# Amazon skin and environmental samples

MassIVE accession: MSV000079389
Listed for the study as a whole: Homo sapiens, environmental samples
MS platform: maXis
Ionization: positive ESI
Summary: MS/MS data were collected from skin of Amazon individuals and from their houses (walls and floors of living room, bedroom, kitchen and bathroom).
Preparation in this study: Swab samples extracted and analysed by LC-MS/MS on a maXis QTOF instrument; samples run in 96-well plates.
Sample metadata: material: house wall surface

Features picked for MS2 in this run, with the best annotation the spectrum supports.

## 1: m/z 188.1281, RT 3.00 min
peak 97.1032 73
peak 106.0676 52
peak 107.0832 86
peak 108.0857 45
peak 109.1031 38
peak 111.0805 42 C7H11O+ (loss of C2H7NO2)
peak 123.0803 77 C8H11O+ (loss of CH7NO2)
peak 123.1131 47
peak 124.1125 70 C8H14N+ (loss of CH2O2 + H2O)
peak 125.0980 116
peak 135.0792 101
peak 141.0913 37
peak 142.1220 119 C8H16NO+ (loss of CH2O2)
peak 147.0435 46
peak 148.0941 37
peak 149.9872 38
peak 152.1063 130 C9H14NO+ (loss of 2 H2O)
peak 153.0881 165
peak 169.0850 141
peak 169.1248 86
peak 170.0260 46
peak 170.1169 1000 C9H16NO2+ (loss of H2O)
peak 171.0584 43
peak 171.1033 48
peak 171.1234 123
peak 174.0538 45
peak 175.0966 40
peak 188.1280 79 precursor
Annotation?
C9H18NO3+; most likely C9H17NO3 as [M+H]+. No structure assigned. Confidence 0.91.
Chance of each structure for C9H17NO3 [M+H]+: 0.13 8-amino-7-oxononanoic acid, CC(N)C(=O)CCCCCC(=O)O; 0.07 9-amino-8-oxononanoic acid, NCC(=O)CCCCCCC(=O)O; 0.05 9-amino-9-oxononanoic acid, NC(=O)CCCCCCCC(=O)O; 0.75 not listed

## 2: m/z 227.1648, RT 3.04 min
peak 93.0686 160
peak 95.0850 125 C7H11+ (loss of C6H12O3)
peak 99.0439 161 C5H7O2+ (loss of C8H16O)
peak 99.0805 121 C6H11O+ (loss of C7H12O2)
peak 107.0851 161 C8H11+ (loss of C5H12O3)
peak 109.1020 260 C8H13+ (loss of C5H10O3)
peak 123.0804 294 C8H11O+ (loss of C5H12O2)
peak 125.0997 129
peak 127.0746 275 C7H11O2+ (loss of C6H12O)
peak 127.1113 217 C8H15O+ (loss of C5H8O2)
peak 133.1008 211 C10H13+ (loss of C3H10O3)
peak 135.0787 108
peak 139.1116 139 C9H15O+ (loss of C4H8O2)
peak 149.1319 177 C11H17+ (loss of C2H6O3)
peak 151.1110 319 C10H15O+ (loss of C3H8O2)
peak 167.0708 148
peak 169.0891 200
peak 171.1009 162 C9H15O3+ (loss of C4H8)
peak 173.1354 129
peak 174.1377 173
peak 191.1066 101
peak 191.1429 413 C13H19O+ (loss of 2 H2O)
peak 209.1196 211
peak 209.1528 1000 C13H21O2+ (loss of H2O)
peak 210.1191 99
peak 210.1577 277
peak 213.1744 141
peak 227.1663 488 precursor
What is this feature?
The ion is C13H23O3+. Confidence 1.00.

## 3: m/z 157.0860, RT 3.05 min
peak 83.0849 857 C6H11+ (loss of C2H2O3)
peak 83.9355 57
peak 84.0886 170
peak 87.0790 137
peak 95.0858 664 C7H11+ (loss of CH2O3)
peak 97.0246 176
peak 97.0657 158 C6H9O+ (loss of C2H4O2)
peak 97.9904 86
peak 98.0672 125
peak 98.1007 149
peak 99.0402 33
peak 102.0563 164
peak 106.9910 188
peak 111.0802 1000 C7H11O+ (loss of CH2O2)
peak 112.0814 277
peak 112.9193 128
peak 113.0239 155 C5H5O3+ (loss of C3H8)
peak 121.0592 39
peak 125.0597 164 C7H9O2+ (loss of CH4O)
peak 129.0919 423 C7H13O2+ (loss of CO)
peak 130.8410 77
peak 139.0759 455 C8H11O2+ (loss of H2O)
peak 140.0797 238
peak 140.1048 119
peak 141.0929 158
peak 155.1066 167
peak 157.0852 848 precursor
Identity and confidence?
The ion is C8H13O3+. Confidence 1.00.

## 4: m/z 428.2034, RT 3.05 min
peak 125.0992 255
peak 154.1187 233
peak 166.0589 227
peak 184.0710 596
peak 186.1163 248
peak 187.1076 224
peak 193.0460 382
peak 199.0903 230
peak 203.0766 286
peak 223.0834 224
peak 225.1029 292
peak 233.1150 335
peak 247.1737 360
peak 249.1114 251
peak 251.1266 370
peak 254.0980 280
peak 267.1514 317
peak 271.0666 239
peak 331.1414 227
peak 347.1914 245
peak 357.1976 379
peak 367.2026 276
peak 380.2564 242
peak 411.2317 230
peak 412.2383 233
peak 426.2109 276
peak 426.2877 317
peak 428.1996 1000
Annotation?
No confident match or formula.

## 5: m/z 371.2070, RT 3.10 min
peak 105.0688 122
peak 107.0842 199
peak 133.1001 741 C10H13+
peak 135.0792 296
peak 137.0959 396 C9H13O+
peak 141.0500 135
peak 149.1352 144
peak 163.0776 97
peak 163.1478 111 C12H19+
peak 167.0705 117 C9H11O3+
peak 167.1059 107 C10H15O2+
peak 169.0492 111 C8H9O4+
peak 173.1284 127
peak 191.1430 1000 C13H19O+ (loss of C6H12O6)
peak 192.1469 93
peak 197.0792 497
peak 198.0762 121
peak 209.1542 702 C13H21O2+ (loss of C6H10O5)
peak 210.1577 162
peak 211.1301 93
peak 276.1473 92
peak 313.1662 89 C16H25O6+ (loss of C3H6O)
peak 326.1613 108
peak 351.2110 122
peak 354.1964 90
peak 369.1845 94
peak 369.2247 550
peak 369.2956 89
Annotation?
The ion is C19H31O7+. Confidence 0.94.

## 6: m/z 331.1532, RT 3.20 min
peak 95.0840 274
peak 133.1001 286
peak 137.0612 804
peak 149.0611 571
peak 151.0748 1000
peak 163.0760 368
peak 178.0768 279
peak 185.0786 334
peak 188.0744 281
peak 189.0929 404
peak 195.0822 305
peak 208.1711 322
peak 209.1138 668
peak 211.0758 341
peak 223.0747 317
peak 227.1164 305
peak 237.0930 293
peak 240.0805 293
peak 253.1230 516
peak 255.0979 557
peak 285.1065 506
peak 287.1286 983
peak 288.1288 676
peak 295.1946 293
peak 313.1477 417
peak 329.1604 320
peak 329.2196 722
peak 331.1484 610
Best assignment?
Not annotated.

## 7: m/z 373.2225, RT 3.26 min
peak 95.0866 74 C7H11+
peak 107.0869 52
peak 109.1016 231 C8H13+
peak 119.0863 63 C9H11+
peak 121.1000 85
peak 133.1022 301 C10H13+
peak 134.1016 68
peak 135.0806 128 C9H11O+
peak 135.1169 284 C10H15+
peak 137.0968 131 C9H13O+
peak 138.0996 50
peak 149.1320 130 C11H17+
peak 151.1488 81 C11H19+
peak 153.0920 85 C9H13O2+
peak 165.1623 50
peak 173.1326 69 C13H17+
peak 175.1482 226 C13H19+ (loss of C6H14O7)
peak 177.0912 65 C11H13O2+ (loss of C8H20O5)
peak 191.1434 256 C13H19O+ (loss of C6H14O6)
peak 192.1466 136
peak 193.0816 63
peak 193.1584 471 C13H21O+ (loss of C6H12O6)
peak 194.1596 67
peak 209.1536 275 C13H21O2+ (loss of C6H12O5)
peak 210.1584 121
peak 211.1691 1000 C13H23O2+ (loss of C6H10O5)
peak 212.1724 204
peak 221.1200 64
What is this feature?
C19H33O7+; most likely C19H32O7 as [M+H]+. No structure assigned. Confidence 0.97.

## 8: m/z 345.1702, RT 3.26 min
peak 121.0654 96 C8H9O+
peak 125.0976 73
peak 127.0754 67 C7H11O2+
peak 131.0468 114
peak 133.0648 255 C9H9O+
peak 135.0807 118 C9H11O+
peak 137.0594 1000 C8H9O2+
peak 138.0602 76
peak 151.0744 93 C9H11O2+ (loss of C11H14O3)
peak 157.0856 67 C8H13O3+ (loss of C12H12O2)
peak 163.0757 562 C10H11O2+ (loss of C10H14O3)
peak 164.0764 69
peak 177.0899 210 C11H13O2+ (loss of C9H12O3)
peak 181.0501 169 C9H9O4+ (loss of C11H16O)
peak 182.0526 62
peak 211.1360 80
peak 221.1168 100 C13H17O3+ (loss of C7H8O2)
peak 240.1945 101
peak 295.1337 244 C19H19O3+ (loss of CH6O2)
peak 296.1324 70
peak 309.1715 98
peak 309.1997 64
peak 311.1606 73
peak 311.1859 70
peak 327.1579 251 C20H23O4+ (loss of H2O)
peak 327.2231 64
peak 328.1594 80
peak 345.1689 64 precursor
Annotation?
The ion is C20H25O5+. Class: Dibenzylbutane lignans. Confidence 1.00.

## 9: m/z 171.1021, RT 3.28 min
peak 79.0527 179
peak 83.0840 256
peak 86.0322 110
peak 87.0457 91
peak 88.9835 91
peak 92.0590 109
peak 93.0703 214 C7H9+ (loss of C2H6O3)
peak 96.0908 96
peak 97.1007 633 C7H13+ (loss of C2H2O3)
peak 98.1055 101
peak 99.0799 89 C6H11O+ (loss of C3H4O2)
peak 101.9841 163
peak 107.0840 275
peak 108.0899 123
peak 111.0820 276
peak 116.0270 99
peak 125.0953 1000 C8H13O+ (loss of CH2O2)
peak 126.0998 129
peak 135.0797 271 C9H11O+ (loss of 2 H2O)
peak 142.0885 94
peak 147.0629 105
peak 152.1767 97
peak 153.0915 355 C9H13O2+ (loss of H2O)
peak 156.0564 102
peak 159.0660 107
peak 160.0770 136
peak 162.0587 94
peak 171.1012 374 precursor
Which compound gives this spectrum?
The ion is C9H15O3+. Confidence 1.00.

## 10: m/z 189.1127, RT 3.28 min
peak 81.0681 37
peak 83.0857 63 C6H11+ (loss of C3H6O4)
peak 90.0916 42
peak 97.1011 323 C7H13+ (loss of C2H4O4)
peak 98.1061 45
peak 101.0965 67 C6H13O+ (loss of C3H4O3)
peak 107.0859 125 C8H11+ (loss of CH6O4)
peak 108.0867 77
peak 109.0594 39
peak 113.0968 92
peak 120.1162 41
peak 121.1030 39
peak 125.0960 805 C8H13O+ (loss of CH2O2 + H2O)
peak 126.0421 40
peak 126.0995 62
peak 130.0879 55
peak 131.0855 56
peak 135.0780 82
peak 143.1068 62 C8H15O2+ (loss of CH2O2)
peak 148.0975 40
peak 149.9872 42
peak 153.0918 99 C9H13O2+ (loss of 2 H2O)
peak 170.1562 38
peak 171.1022 866 C9H15O3+ (loss of H2O)
peak 171.1339 44
peak 172.1055 169
peak 173.1363 60
peak 189.1136 1000 precursor
Which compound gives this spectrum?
Level 3: C9H16O4 | [M+H]+ | Azelaic acid or isomer | C(=O)(O)CCCCCCCC(=O)O In shorthand, FA 9:1;O2. Class: Fatty Acyls.

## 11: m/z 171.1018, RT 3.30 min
peak 83.0841 328
peak 87.0479 86
peak 93.0697 154 C7H9+ (loss of C2H6O3)
peak 94.0727 71
peak 97.1013 531 C7H13+ (loss of C2H2O3)
peak 98.1054 86
peak 101.0585 68
peak 105.0697 92 C8H9+ (loss of CH6O3)
peak 107.0862 122 C8H11+ (loss of CH2O2 + H2O)
peak 108.0878 78
peak 109.1029 88
peak 110.0581 75
peak 117.0668 95
peak 119.0855 76
peak 125.0965 1000 C8H13O+ (loss of CH2O2)
peak 126.0986 111
peak 135.0796 104 C9H11O+ (loss of 2 H2O)
peak 137.0995 78
peak 143.1047 76
peak 150.0650 106
peak 153.0930 326
peak 154.0964 85
peak 155.1090 68
peak 158.0619 87
peak 160.0578 98
peak 160.0735 85
peak 165.1609 96
peak 171.1015 511 precursor
Identity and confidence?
The ion is C9H15O3+. Confidence 1.00.

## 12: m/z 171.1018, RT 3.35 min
peak 79.0537 58 C6H7+ (loss of C3H8O3)
peak 83.0877 92
peak 85.0278 67 C4H5O2+ (loss of C5H10O)
peak 95.0839 51
peak 97.1012 461 C7H13+ (loss of C2H2O3)
peak 101.0606 59 C5H9O2+ (loss of C4H6O)
peak 101.0965 57 C6H13O+ (loss of C3H2O2)
peak 107.0854 375 C8H11+ (loss of CH2O2 + H2O)
peak 108.0898 56
peak 110.9715 51
peak 111.0813 83 C7H11O+ (loss of C2H4O2)
peak 113.0989 56
peak 117.0678 58
peak 125.0966 1000 C8H13O+ (loss of CH2O2)
peak 125.1241 58
peak 127.0798 57
peak 132.0353 71
peak 133.0607 61
peak 135.0449 70
peak 135.0780 142
peak 143.1150 65
peak 152.1128 51
peak 153.0901 190 C9H13O2+ (loss of H2O)
peak 153.1272 54
peak 155.1048 92
peak 159.0558 56
peak 169.0595 55
peak 171.1005 230 precursor
Which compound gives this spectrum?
The ion is C9H15O3+. Confidence 0.98.

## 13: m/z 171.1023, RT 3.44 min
peak 79.0540 41 C6H7+ (loss of C3H8O3)
peak 81.0688 32
peak 83.0484 73 C5H7O+ (loss of C4H8O2)
peak 83.0855 179 C6H11+ (loss of C3H4O3)
peak 84.0892 22
peak 87.0431 47 C4H7O2+ (loss of C5H8O)
peak 93.0694 54 C7H9+ (loss of C2H6O3)
peak 95.0845 37
peak 97.1018 707 C7H13+ (loss of C2H2O3)
peak 98.1041 54
peak 99.0560 22
peak 107.0850 157 C8H11+ (loss of CH2O2 + H2O)
peak 108.0876 43
peak 109.0996 72
peak 111.0406 22
peak 111.0819 46
peak 116.0033 23
peak 125.0962 1000 C8H13O+ (loss of CH2O2)
peak 126.0987 169
peak 135.0796 81 C9H11O+ (loss of 2 H2O)
peak 136.0811 33
peak 143.1075 78 C8H15O2+ (loss of CO)
peak 153.0912 169 C9H13O2+ (loss of H2O)
peak 153.1308 22
peak 154.0949 43
peak 155.1065 202
peak 160.0578 25
peak 171.1008 159 precursor
Which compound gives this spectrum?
The ion is C9H15O3+. Confidence 1.00.

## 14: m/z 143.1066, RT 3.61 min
peak 79.0544 81 C6H7+ (loss of C2H8O2)
peak 81.0687 94
peak 83.0855 269 C6H11+ (loss of C2H4O2)
peak 85.0649 72 C5H9O+ (loss of C3H6O)
peak 97.0637 86
peak 97.1015 334 C7H13+ (loss of CH2O2)
peak 101.0625 106
peak 107.0841 76
peak 124.0413 89
peak 125.0952 882 C8H13O+ (loss of H2O)
peak 125.9862 60
peak 126.0085 35
peak 126.1068 82
peak 126.8938 43
peak 143.1065 1000 precursor
What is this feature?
C8H15O2+; most likely C8H14O2 as [M+H]+. No structure assigned. Class: Lactones. Confidence 0.94.
Chance of each structure for C8H14O2 [M+H]+: 0.38 CCCC1CCCC(=O)O1; 0.12 gamma-Octanolactone, CCCCC1CCC(=O)O1; 0.50 not listed

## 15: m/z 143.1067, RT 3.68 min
peak 81.0699 34 C6H9+ (loss of C2H6O2)
peak 83.0491 61 C5H7O+ (loss of C3H8O)
peak 83.0848 104 C6H11+ (loss of C2H4O2)
peak 84.0886 55
peak 95.0859 58 C7H11+ (loss of CH4O2)
peak 97.1009 454 C7H13+ (loss of CH2O2)
peak 98.1035 83
peak 105.0443 51
peak 107.0836 194
peak 107.9019 26
peak 108.0896 36
peak 115.0887 58
peak 123.0403 60
peak 125.0956 728 C8H13O+ (loss of H2O)
peak 126.0988 102
peak 131.9600 28
peak 143.1056 1000 precursor
Identity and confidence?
C8H15O2+; most likely C8H14O2 as [M+H]+. No structure assigned. Class: Lactones. Confidence 0.96.
Chance of each structure for C8H14O2 [M+H]+: 0.38 CCCC1CCCC(=O)O1; 0.12 gamma-Octanolactone, CCCCC1CCC(=O)O1; 0.50 not listed

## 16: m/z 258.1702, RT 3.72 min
peak 86.0604 239 C4H8NO+ (loss of C9H16O3)
peak 91.0580 166
peak 95.0852 141 C7H11+ (loss of C6H13NO4)
peak 97.0668 73
peak 99.0779 97
peak 101.0608 106
peak 104.0705 542 C4H10NO2+ (loss of C9H14O2)
peak 105.0776 87
peak 109.0997 152
peak 119.0846 98 C9H11+ (loss of C4H13NO4)
peak 121.1047 81
peak 143.1059 100 C8H15O2+ (loss of C5H9NO2)
peak 151.1112 108 C10H15O+ (loss of C3H9NO3)
peak 155.1068 817 C9H15O2+ (loss of C4H9NO2)
peak 156.1132 81
peak 221.1184 86
peak 221.1473 81
peak 222.1488 85 C13H20NO2+ (loss of 2 H2O)
peak 223.1373 78
peak 225.1485 155
peak 239.1263 78
peak 239.1597 96
peak 240.1590 626 C13H22NO3+ (loss of H2O)
peak 241.1433 83 C13H21O4+ (loss of NH3)
peak 241.1671 129
peak 242.1540 92
peak 256.2715 86
peak 258.1695 1000 precursor
Annotation?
C13H24NO4+; most likely C13H23NO4 as [M+H]+. No structure assigned. Confidence 0.92.
Chance of each structure for C13H23NO4 [M+H]+: 0.12 CC(=O)CCCCCCC(=O)NCCCC(=O)O (in silico); 0.03 O=CCCCCCCCC(=O)NCCCC(=O)O (in silico); 0.85 not listed

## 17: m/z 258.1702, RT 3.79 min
peak 86.0594 307 C4H8NO+ (loss of C9H16O3)
peak 95.0852 116 C7H11+ (loss of C6H13NO4)
peak 104.0705 359 C4H10NO2+ (loss of C9H14O2)
peak 105.0693 45 C8H9+ (loss of C5H15NO4)
peak 109.0641 44 C7H9O+ (loss of C6H15NO3)
peak 109.0997 74
peak 113.0771 32
peak 115.0771 41
peak 119.0837 32
peak 137.0957 152 C9H13O+ (loss of C4H11NO3)
peak 141.0901 69 C8H13O2+ (loss of C5H11NO2)
peak 153.0878 44
peak 154.1198 38
peak 155.1069 835 C9H15O2+ (loss of C4H9NO2)
peak 156.1092 70
peak 171.1026 54 C9H15O3+ (loss of C4H9NO)
peak 177.0963 43
peak 193.0801 32
peak 195.1492 51
peak 205.1219 34 C13H17O2+ (loss of 2 H2O + NH3)
peak 214.0606 34
peak 221.1241 37
peak 222.1469 69
peak 239.1230 39
peak 240.1593 293 C13H22NO3+ (loss of H2O)
peak 241.1472 37
peak 242.1516 42
peak 258.1702 1000 precursor
Which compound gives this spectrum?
C13H24NO4+; most likely C13H23NO4 as [M+H]+. No structure assigned. Confidence 0.84.

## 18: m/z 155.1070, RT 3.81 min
peak 79.0544 21 C6H7+ (loss of C3H8O2)
peak 81.0126 21
peak 81.0702 26 C6H9+ (loss of C3H6O2)
peak 82.0718 22
peak 83.0901 31
peak 85.0277 84 C4H5O2+ (loss of C5H10)
peak 93.0706 95 C7H9+ (loss of C2H6O2)
peak 95.0857 369 C7H11+ (loss of C2H4O2)
peak 96.0874 49
peak 99.0421 39
peak 99.0806 51 C6H11O+ (loss of C3H4O)
peak 102.0662 30
peak 108.0919 26
peak 109.0642 29 C7H9O+ (loss of C2H6O)
peak 109.1006 273 C8H13+ (loss of CH2O2)
peak 110.1043 39
peak 112.0716 22
peak 113.0608 88 C6H9O2+ (loss of C3H6)
peak 113.0947 36
peak 114.0948 21
peak 116.9431 28
peak 119.0849 140 C9H11+ (loss of 2 H2O)
peak 120.0876 25
peak 126.0577 29
peak 127.1116 66 C8H15O+ (loss of CO)
peak 137.0967 248 C9H13O+ (loss of H2O)
peak 138.0991 57
peak 155.1070 1000 precursor
Annotation?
The ion is C9H15O2+. Confidence 1.00.

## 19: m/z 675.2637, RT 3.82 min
peak 93.0344 32
peak 109.0282 37
peak 121.1008 32
peak 125.0608 46 C7H9O2+
peak 127.0395 46 C6H7O3+
peak 143.0831 35
peak 151.0385 1000 C8H7O3+
peak 152.0414 194
peak 153.0427 36
peak 163.0719 49
peak 169.0495 216 C8H9O4+
peak 170.0536 68
peak 181.0506 112 C9H9O4+
peak 206.1222 33
peak 221.1221 44
peak 295.0817 129 C14H15O7+
peak 295.1318 33
peak 310.1748 35
peak 313.0914 556 C14H17O8+
peak 314.0958 70
peak 317.1277 31
peak 327.1581 43 C20H23O4+
peak 343.1052 32
peak 345.1706 35
peak 346.2597 72
peak 349.1940 43 C27H25+
peak 351.2133 73
peak 378.1383 31
What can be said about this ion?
C34H43O14+; most likely C34H42O14 as [M+H]+. No structure assigned. Class: Lignan glycosides. Confidence 0.95.
Chance of each structure for C34H42O14 [M+H]+: 0.44 COc1cc(CC(CO)C(CO)Cc2ccc(OC3OC(COC(=O)c4ccc(O)c(OC)c4)C(O)C(O)C3O)c(OC)c2)ccc1O; 0.56 not listed

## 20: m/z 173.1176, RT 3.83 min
peak 87.0429 69
peak 93.0708 135 C7H9+ (loss of C2H8O3)
peak 95.0471 83
peak 95.0851 662 C7H11+ (loss of C2H6O3)
peak 96.0879 68
peak 98.1086 68
peak 99.0798 84 C6H11O+ (loss of C3H6O2)
peak 109.1021 259 C8H13+ (loss of CH2O2 + H2O)
peak 110.1031 57
peak 113.0598 137 C6H9O2+ (loss of C3H8O)
peak 113.0971 236 C7H13O+ (loss of C2H4O2)
peak 115.0567 81
peak 116.0676 78
peak 116.9044 88
peak 119.0851 201 C9H11+ (loss of 3 H2O)
peak 123.0359 72
peak 127.0776 64
peak 127.1112 61 C8H15O+ (loss of CH2O2)
peak 131.0845 62
peak 137.0973 407
peak 138.1024 72
peak 143.0831 57
peak 147.0821 74
peak 155.1066 1000 C9H15O2+ (loss of H2O)
peak 155.9744 86
peak 156.1102 175
peak 157.1221 61
peak 167.1084 62
Identity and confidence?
C9H17O3+; most likely C9H16O3 as [M+H]+. No structure assigned. Confidence 0.91.
Chance of each structure for C9H16O3 [M+H]+: 0.19 4-oxononanoic acid, CCCCCC(=O)CCC(=O)O; 0.06 6-(2-hydroxybutyl)oxan-2-one, CCC(O)CC1CCCC(=O)O1; 0.75 not listed

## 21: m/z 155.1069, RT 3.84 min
peak 78.0431 21
peak 85.0281 89 C4H5O2+ (loss of C5H10)
peak 85.0650 20 C5H9O+ (loss of C4H6O)
peak 87.0661 25
peak 87.0816 23
peak 91.0565 67
peak 93.0699 133 C7H9+ (loss of C2H6O2)
peak 95.0469 43
peak 95.0851 421 C7H11+ (loss of C2H4O2)
peak 99.0437 77 C5H7O2+ (loss of C4H8)
peak 99.0788 43
peak 101.0227 20
peak 101.0600 40 C5H9O2+ (loss of C4H6)
peak 109.0626 20
peak 109.1013 177 C8H13+ (loss of CH2O2)
peak 110.1065 22
peak 111.0807 38 C7H11O+ (loss of C2H4O)
peak 113.0601 71 C6H9O2+ (loss of C3H6)
peak 113.0960 52 C7H13O+ (loss of C2H2O)
peak 119.0850 143 C9H11+ (loss of 2 H2O)
peak 120.0930 20
peak 127.1107 36 C8H15O+ (loss of CO)
peak 137.0182 24
peak 137.0951 178 C9H13O+ (loss of H2O)
peak 138.0557 21
peak 138.0988 41
peak 145.0638 19
peak 155.1071 1000 precursor
What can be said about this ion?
The ion is C9H15O2+. Confidence 1.00.

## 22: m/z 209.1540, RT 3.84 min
peak 93.0687 238
peak 107.0861 219 C8H11+ (loss of C5H10O2)
peak 109.0636 160
peak 109.1017 438 C8H13+ (loss of C5H8O2)
peak 119.0832 261
peak 123.0805 208 C8H11O+ (loss of C5H10O)
peak 123.1180 143
peak 127.0741 217
peak 133.1009 1000 C10H13+ (loss of C3H8O2)
peak 134.1053 152
peak 135.0784 323
peak 135.1171 260 C10H15+ (loss of C3H6O2)
peak 137.0954 475 C9H13O+ (loss of C4H8O)
peak 138.1001 149
peak 147.1162 119 C11H15+ (loss of C2H6O2)
peak 149.0971 164 C10H13O+ (loss of C3H8O)
peak 149.1351 310
peak 151.1129 163
peak 153.0912 217 C9H13O2+ (loss of C4H8)
peak 163.1077 133
peak 165.1285 521 C11H17O+ (loss of C2H4O)
peak 166.1326 201
peak 175.1499 184
peak 181.1231 119 C11H17O2+ (loss of C2H4)
peak 191.1063 128
peak 191.1434 321 C13H19O+ (loss of H2O)
peak 193.1577 306
peak 209.1536 995 precursor
Which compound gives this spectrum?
The ion is C13H21O2+. Confidence 1.00.
